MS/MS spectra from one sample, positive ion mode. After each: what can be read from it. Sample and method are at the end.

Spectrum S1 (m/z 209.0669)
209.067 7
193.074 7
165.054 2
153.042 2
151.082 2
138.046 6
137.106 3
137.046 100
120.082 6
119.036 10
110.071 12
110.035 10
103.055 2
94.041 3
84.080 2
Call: Likely formula C8H8N4O3 ([M+H]+, ion C8H9N4O3+). Likely class: Imidazopyrimidines. Retention 24 s.
Possible structures for C8H8N4O3 [M+H]+ (probability): 3-(6-oxo-1H-purin-9-yl)propanoic acid, O=C(O)CCn1cnc2c(=O)[nH]cnc21: 48% | none of these: 52%
Peak formulas, by exact mass: 209.067 precursor | 137.046 C5H5N4O+ | 119.036 C5H3N4+ | 110.071 C5H8N3+ | 110.035 C4H4N3O+

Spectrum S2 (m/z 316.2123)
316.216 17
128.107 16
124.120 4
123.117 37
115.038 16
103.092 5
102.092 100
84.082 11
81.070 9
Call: Likely formula C16H29NO5 ([M+H]+, ion C16H30NO5+). Likely class: Fatty Acyls. Retention 156 s.
Possible structures for C16H29NO5 [M+H]+ (probability): COC(=O)CCC(=O)OCCN1C(C)(C)CC(O)CC1(C)C: 11% | CC1(C)CC(OC(=O)CCCC(=O)O)CC(C)(C)N1CCO (in silico): 3% | COC(=O)CCC(=O)OC1CC(C)(C)N(CCO)C(C)(C)C1 (in silico): 3% | none of these: 83%
Peak formulas, by exact mass: 316.216 precursor | 128.107 C7H14NO+ | 123.117 C9H15+ | 115.038 C5H7O3+ | 102.092 C5H12NO+ | 84.082 C5H10N+ | 81.070 C6H9+

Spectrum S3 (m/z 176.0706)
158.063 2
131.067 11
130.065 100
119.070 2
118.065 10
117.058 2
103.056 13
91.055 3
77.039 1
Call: Likely formula C10H9NO2 ([M+H]+, ion C10H10NO2+). Likely class: Indoles and derivatives. Retention 197 s.
Possible structures for C10H9NO2 [M+H]+ (probability): Indole-3-acetic acid, O=C(O)Cc1c[nH]c2ccccc12: 35% | none of these: 65%
Peak formulas, by exact mass: 130.065 C9H8N+ | 118.065 C8H8N+

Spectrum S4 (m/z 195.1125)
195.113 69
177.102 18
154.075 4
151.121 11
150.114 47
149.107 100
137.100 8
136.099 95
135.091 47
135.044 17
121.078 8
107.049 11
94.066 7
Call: Likely formula C10H14N2O2 ([M+H]+, ion C10H15N2O2+). Likely class: Diazines. Retention 154 s.
Peak formulas, by exact mass: 195.113 precursor | 177.102 C10H13N2O+ | 149.107 C9H13N2+ | 136.099 C8H12N2+• | 135.091 C8H11N2+ | 135.044 C8H7O2+ | 107.049 C7H7O+

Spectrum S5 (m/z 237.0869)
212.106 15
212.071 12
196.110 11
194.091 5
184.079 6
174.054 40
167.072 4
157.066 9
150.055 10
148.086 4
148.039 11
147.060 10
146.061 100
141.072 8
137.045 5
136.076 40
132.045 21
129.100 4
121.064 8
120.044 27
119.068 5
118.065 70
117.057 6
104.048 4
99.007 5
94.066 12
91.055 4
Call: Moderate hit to Formylkynurenine, NC(CC(=O)c1ccccc1NC=O)C(=O)O; C11H12N2O4 as [M+H]+. The formula is firmer than the structure. Compound class: Organooxygen compounds. Retention 32 s.
Peak formulas, by exact mass: 174.054 C10H8NO2+ | 150.055 C8H8NO2+ | 148.039 C8H6NO2+ | 146.061 C9H8NO+ | 136.076 C8H10NO+ | 132.045 C8H6NO+ | 120.044 C7H6NO+ | 118.065 C8H8N+ | 99.007 C4H3O3+ | 94.066 C6H8N+ | 91.055 C7H7+

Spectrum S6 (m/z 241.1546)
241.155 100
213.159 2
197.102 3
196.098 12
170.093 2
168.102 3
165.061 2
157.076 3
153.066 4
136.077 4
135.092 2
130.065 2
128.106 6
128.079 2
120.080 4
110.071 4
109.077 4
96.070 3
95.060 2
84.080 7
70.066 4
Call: Ion formula C12H21N2O3+; adduct and structure open. Retention 25 s.
Peak formulas, by exact mass: 241.155 precursor | 196.098 C10H14NO3+ | 168.102 C9H14NO2+ | 157.076 C10H9N2+ | 153.066 C7H9N2O2+ | 136.077 C8H10NO+ | 135.092 C8H11N2+ | 130.065 C9H8N+ | 128.106 C7H14NO+ | 120.080 C8H10N+ | 109.077 C6H9N2+ | 95.060 C5H7N2+ | 84.080 C5H10N+ | 70.066 C4H8N+

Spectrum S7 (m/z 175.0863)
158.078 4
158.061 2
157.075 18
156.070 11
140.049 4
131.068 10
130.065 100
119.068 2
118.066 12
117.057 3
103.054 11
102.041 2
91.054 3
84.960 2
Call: Likely formula C10H10N2O ([M+H]+, ion C10H11N2O+). Retention 51 s.
Possible structures for C10H10N2O [M+H]+ (probability): 2-amino-1-(1H-indol-3-yl)ethanone, NCC(=O)c1c[nH]c2ccccc12: 17% | none of these: 83%
Peak formulas, by exact mass: 130.065 C9H8N+ | 118.066 C8H8N+ | 103.054 C8H7+

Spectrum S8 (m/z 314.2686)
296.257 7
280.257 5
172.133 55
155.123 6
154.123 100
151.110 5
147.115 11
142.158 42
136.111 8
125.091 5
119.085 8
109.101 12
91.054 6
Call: Ion formula C18H36NO3+; adduct and structure open. Retention 322 s.
Peak formulas, by exact mass: 296.257 C18H34NO2+ | 172.133 C9H18NO2+ | 154.123 C9H16NO+ | 142.158 C9H20N+ | 119.085 C9H11+ | 109.101 C8H13+ | 91.054 C7H7+

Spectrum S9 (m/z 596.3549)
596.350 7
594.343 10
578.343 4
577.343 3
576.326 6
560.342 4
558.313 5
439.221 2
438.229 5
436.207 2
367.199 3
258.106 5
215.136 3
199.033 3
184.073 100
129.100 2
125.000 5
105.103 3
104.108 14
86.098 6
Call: Likely formula C28H54NO10P ([M+H]+, ion C28H55NO10P+). Likely class: Glycerophospholipids. Retention 296 s.
Possible structures for C28H54NO10P [M+H]+ (probability): CCCCCC(O)C=CC1C(O)CC(O)C1CCCCCCC(=O)OC(CO)COP(=O)([O-])OCC[N+](C)(C)C (in silico): 16% | none of these: 84%
Peak formulas, by exact mass: 184.073 C5H15NO4P+ | 125.000 C2H6O4P+ | 104.108 C5H14NO+

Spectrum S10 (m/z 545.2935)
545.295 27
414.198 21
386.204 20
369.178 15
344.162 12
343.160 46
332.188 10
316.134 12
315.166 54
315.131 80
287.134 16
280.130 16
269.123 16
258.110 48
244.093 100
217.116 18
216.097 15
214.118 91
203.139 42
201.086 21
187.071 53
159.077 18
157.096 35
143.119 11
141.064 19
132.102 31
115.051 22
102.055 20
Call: Likely formula C23H40N6O9 ([M+H]+, ion C23H41N6O9+). Retention 181 s.
Peak formulas, by exact mass: 545.295 precursor | 414.198 C17H28N5O7+ | 386.204 C16H28N5O6+ | 369.178 C16H25N4O6+ | 343.160 C14H23N4O6+ | 332.188 C19H26NO4+ | 315.131 C12H19N4O6+ | 280.130 C13H18N3O4+ | 244.093 C9H14N3O5+ | 214.118 C9H16N3O3+ | 203.139 C9H19N2O3+ | 201.086 C8H13N2O4+ | 187.071 C7H11N2O4+ | 159.077 C6H11N2O3+ | 143.119 C7H15N2O+ | 132.102 C6H14NO2+ | 115.051 C4H7N2O2+ | 102.055 C4H8NO2+

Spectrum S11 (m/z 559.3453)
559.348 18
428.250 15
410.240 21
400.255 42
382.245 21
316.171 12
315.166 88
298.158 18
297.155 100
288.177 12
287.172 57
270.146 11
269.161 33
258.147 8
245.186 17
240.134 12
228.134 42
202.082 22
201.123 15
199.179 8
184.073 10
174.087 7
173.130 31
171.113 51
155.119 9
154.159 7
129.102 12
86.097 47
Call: Likely formula C25H46N6O8 ([M+H]+, ion C25H47N6O8+). Likely class: Carboxylic acids and derivatives. Retention 233 s.
Peak formulas, by exact mass: 559.348 precursor | 428.250 C19H34N5O6+ | 410.240 C19H32N5O5+ | 400.255 C18H34N5O5+ | 315.166 C13H23N4O5+ | 287.172 C12H23N4O4+ | 270.146 C12H20N3O4+ | 245.186 C12H25N2O3+ | 240.134 C11H18N3O3+ | 228.134 C10H18N3O3+ | 202.082 C7H12N3O4+ | 201.123 C9H17N2O3+ | 174.087 C6H12N3O3+ | 173.130 C8H17N2O2+ | 171.113 C8H15N2O2+ | 155.119 C8H15N2O+ | 154.159 C10H20N+ | 129.102 C6H13N2O+ | 86.097 C5H12N+

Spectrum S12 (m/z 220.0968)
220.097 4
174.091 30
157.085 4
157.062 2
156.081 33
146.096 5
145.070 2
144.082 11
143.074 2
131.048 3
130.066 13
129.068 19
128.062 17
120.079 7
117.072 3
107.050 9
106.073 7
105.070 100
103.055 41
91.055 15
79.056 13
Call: Ion formula C12H14NO3+; adduct and structure open. Likely class: Carboxylic acids and derivatives. Retention 214 s.
Peak formulas, by exact mass: 220.097 precursor | 174.091 C11H12NO+ | 156.081 C11H10N+ | 144.082 C10H10N+ | 130.066 C9H8N+ | 128.062 C10H8+• | 107.050 C7H7O+ | 105.070 C8H9+ | 103.055 C8H7+ | 91.055 C7H7+

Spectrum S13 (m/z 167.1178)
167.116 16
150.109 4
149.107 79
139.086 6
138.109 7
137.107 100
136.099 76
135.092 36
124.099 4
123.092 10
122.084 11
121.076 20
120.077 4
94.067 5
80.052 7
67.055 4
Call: Likely formula C9H14N2O ([M+H]+, ion C9H15N2O+). Likely class: Diazines. Retention 71 s.
Possible structures for C9H14N2O [M+H]+ (probability): 2-(3,5,6-trimethylpyrazin-2-yl)ethanol, Cc1nc(C)c(CCO)nc1C: 18% | none of these: 82%
Peak formulas, by exact mass: 149.107 C9H13N2+ | 137.107 C8H13N2+ | 136.099 C8H12N2+• | 135.092 C8H11N2+ | 123.092 C7H11N2+ | 122.084 C7H10N2+• | 121.076 C7H9N2+

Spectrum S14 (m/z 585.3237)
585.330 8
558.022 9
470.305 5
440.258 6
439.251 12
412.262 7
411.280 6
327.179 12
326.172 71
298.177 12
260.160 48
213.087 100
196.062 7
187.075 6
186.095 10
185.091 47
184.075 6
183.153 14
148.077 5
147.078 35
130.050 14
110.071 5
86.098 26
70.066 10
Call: Likely formula C26H44N6O9 ([M+H]+, ion C26H45N6O9+). Likely class: Polypeptides. Retention 194 s.
Peak formulas, by exact mass: 585.330 precursor | 439.251 C16H35N6O8+ | 412.262 C24H34N3O3+ | 411.280 C17H39N4O7+ | 326.172 C15H24N3O5+ | 298.177 C14H24N3O4+ | 260.160 C11H22N3O4+ | 196.062 C10H6N5+ | 187.075 C12H11O2+ | 148.077 C9H10NO+ | 130.050 C5H8NO3+ | 110.071 C5H8N3+ | 70.066 C4H8N+

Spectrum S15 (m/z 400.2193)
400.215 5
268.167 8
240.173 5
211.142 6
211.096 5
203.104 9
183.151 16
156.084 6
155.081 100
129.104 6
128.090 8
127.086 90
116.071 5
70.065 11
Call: Likely formula C17H29N5O6 ([M+H]+, ion C17H30N5O6+). Likely class: Polypeptides. Retention 38 s.
Possible structures for C17H29N5O6 [M+H]+ (probability): CC(C)CC(NC(=O)C1CCCN1C(=O)CN)C(=O)NC(CC(N)=O)C(=O)O (in silico): 7% | CCC(C)C(NC(=O)C1CCCN1C(=O)CN)C(=O)NC(CC(N)=O)C(=O)O (in silico): 3% | none of these: 90%
Peak formulas, by exact mass: 211.096 C11H15O4+ | 203.104 C8H15N2O4+ | 155.081 C7H11N2O2+ | 127.086 C6H11N2O+ | 116.071 C5H10NO2+ | 70.065 C4H8N+

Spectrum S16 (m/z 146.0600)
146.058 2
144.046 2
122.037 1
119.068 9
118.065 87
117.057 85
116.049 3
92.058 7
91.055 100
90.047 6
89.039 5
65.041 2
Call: Ion formula C9H8NO+; adduct and structure open. Retention 216 s.
Peak formulas, by exact mass: 118.065 C8H8N+ | 117.057 C8H7N+• | 91.055 C7H7+ | 89.039 C7H5+

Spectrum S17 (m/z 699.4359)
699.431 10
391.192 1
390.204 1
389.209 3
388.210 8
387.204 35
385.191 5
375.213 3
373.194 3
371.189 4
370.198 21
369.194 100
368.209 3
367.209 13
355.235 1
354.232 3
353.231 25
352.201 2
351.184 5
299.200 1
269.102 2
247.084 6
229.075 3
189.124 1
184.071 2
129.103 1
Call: No annotation. Retention 313 s.

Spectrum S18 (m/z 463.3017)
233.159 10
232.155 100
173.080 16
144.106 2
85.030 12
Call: Ion formula C22H43N2O8+; adduct and structure open. Retention 42 s.
Peak formulas, by exact mass: 232.155 C11H22NO4+ | 173.080 C8H13O4+

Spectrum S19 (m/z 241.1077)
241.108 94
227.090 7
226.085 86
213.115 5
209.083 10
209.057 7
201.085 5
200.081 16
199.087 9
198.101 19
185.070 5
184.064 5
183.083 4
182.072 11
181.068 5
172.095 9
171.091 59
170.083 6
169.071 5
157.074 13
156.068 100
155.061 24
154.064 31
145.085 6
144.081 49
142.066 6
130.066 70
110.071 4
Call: Likely formula C13H12N4O ([M+H]+, ion C13H13N4O+). Retention 223 s.
Possible structures for C13H12N4O [M+H]+ (probability): CN1C(=N)NC(=O)C1=Cc1c[nH]c2ccccc12: 43% | CN1C(=N)N=C(Cc2c[nH]c3ccccc23)C1=O: 33% | none of these: 24%
Peak formulas, by exact mass: 241.108 precursor | 226.085 C12H10N4O+• | 209.083 C12H9N4+ | 199.087 C12H11N2O+ | 182.072 C11H8N3+ | 171.091 C11H11N2+ | 156.068 C10H8N2+• | 155.061 C10H7N2+ | 154.064 C11H8N+ | 144.081 C10H10N+ | 142.066 C10H8N+ | 130.066 C9H8N+ | 110.071 C5H8N3+

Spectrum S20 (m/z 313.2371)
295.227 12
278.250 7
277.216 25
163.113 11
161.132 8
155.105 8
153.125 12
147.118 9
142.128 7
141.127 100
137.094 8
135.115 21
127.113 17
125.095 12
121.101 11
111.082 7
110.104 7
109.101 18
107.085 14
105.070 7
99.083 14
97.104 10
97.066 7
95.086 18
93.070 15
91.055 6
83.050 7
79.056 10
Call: Ion formula C18H33O4+; adduct and structure open. Retention 333 s.
Peak formulas, by exact mass: 295.227 C18H31O3+ | 277.216 C18H29O2+ | 161.132 C12H17+ | 147.118 C11H15+ | 141.127 C9H17O+ | 127.113 C8H15O+ | 121.101 C9H13+ | 109.101 C8H13+ | 107.085 C8H11+ | 105.070 C8H9+ | 97.066 C6H9O+ | 95.086 C7H11+ | 93.070 C7H9+ | 91.055 C7H7+ | 83.050 C5H7O+

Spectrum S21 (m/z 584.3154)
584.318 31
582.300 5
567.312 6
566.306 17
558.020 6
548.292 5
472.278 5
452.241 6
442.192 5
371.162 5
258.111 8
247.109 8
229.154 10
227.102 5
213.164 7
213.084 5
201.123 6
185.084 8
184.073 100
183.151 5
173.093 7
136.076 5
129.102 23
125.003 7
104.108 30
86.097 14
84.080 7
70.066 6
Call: Formula C30H39F2N7O3 ([M+H]+), rings plus double bonds: 14. No structure assigned. Retention 238 s.
Peak formulas, by exact mass: 584.318 precursor | 566.306 C30H38F2N7O2+ | 472.278 C27H36F2N3O2+ | 371.162 C18H20FN6O2+ | 247.109 C13H15N2O3+ | 229.154 C11H21N2O3+ | 213.084 C10H11F2N2O+ | 201.123 C9H17N2O3+ | 185.084 C7H10FN4O+ | 173.093 C7H13N2O3+ | 136.076 C8H10NO+ | 129.102 C6H13N2O+ | 104.108 C5H14NO+ | 86.097 C5H12N+ | 84.080 C5H10N+ | 70.066 C4H8N+

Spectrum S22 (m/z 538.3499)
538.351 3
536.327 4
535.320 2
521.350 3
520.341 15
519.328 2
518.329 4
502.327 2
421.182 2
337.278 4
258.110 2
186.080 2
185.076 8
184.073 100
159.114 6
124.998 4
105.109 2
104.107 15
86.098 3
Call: Likely formula C26H52NO8P ([M+H]+, ion C26H53NO8P+). Likely class: Glycerophospholipids. Retention 354 s.
Peak formulas, by exact mass: 538.351 precursor | 520.341 C26H51NO7P+ | 184.073 C5H15NO4P+ | 104.107 C5H14NO+

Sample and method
Source given for the study: food metagenome
MS platform: maXis
Preparation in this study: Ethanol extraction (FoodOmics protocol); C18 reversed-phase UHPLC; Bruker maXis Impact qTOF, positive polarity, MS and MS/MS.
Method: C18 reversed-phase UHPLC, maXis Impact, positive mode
Material: beef
Extract: ethanol
Title: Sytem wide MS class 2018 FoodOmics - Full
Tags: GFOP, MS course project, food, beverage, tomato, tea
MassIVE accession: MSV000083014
